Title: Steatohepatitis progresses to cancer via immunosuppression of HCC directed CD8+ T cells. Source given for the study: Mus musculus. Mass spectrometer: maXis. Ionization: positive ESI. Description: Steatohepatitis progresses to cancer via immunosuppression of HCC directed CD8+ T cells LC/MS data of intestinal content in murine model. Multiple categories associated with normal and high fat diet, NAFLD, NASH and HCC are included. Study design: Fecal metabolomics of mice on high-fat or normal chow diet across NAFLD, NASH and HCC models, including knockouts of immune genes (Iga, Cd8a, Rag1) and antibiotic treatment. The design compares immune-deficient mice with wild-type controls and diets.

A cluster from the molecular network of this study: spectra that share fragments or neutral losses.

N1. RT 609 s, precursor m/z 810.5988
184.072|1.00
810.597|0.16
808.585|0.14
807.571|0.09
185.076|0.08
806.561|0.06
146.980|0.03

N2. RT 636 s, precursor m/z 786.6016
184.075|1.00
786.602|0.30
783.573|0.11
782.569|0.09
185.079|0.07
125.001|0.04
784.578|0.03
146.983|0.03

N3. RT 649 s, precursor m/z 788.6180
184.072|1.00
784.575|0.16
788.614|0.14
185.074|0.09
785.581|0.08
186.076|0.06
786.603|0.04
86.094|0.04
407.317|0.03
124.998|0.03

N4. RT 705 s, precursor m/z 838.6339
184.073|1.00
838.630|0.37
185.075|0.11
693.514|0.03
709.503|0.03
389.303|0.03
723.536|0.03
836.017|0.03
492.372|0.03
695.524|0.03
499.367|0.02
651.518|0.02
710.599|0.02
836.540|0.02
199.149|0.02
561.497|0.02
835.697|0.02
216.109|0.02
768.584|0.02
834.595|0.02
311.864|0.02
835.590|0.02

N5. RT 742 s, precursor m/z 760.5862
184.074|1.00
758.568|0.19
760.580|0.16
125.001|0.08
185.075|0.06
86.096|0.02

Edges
N3 - N2: 2.016 (+H2)
N3 - N5: 28.032 (+C2H4)
N4 - N3: 50.016 (+C4H2)
N1 - N2: 23.997 (+C2)

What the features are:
N3: Fragments are those of a phosphatidylcholine. Mass fits PC 36:1, C44H86NO8P, as [M+H]+. Only the total of carbons and double bonds is known.
N2: The ion is C44H85NO8P+. Class: Glycerophospholipids.
N5: Lipid: PC 34:1 (C42H82NO8P, [M+H]+). Only the total of carbons and double bonds is known.
N4: Lipid: PC 40:4 (C48H88NO8P, [M+H]+).
N1: Ion C46H85NO8P+, likely [M+H]+ of C46H84NO8P; structure open. Class: Glycerophospholipids.
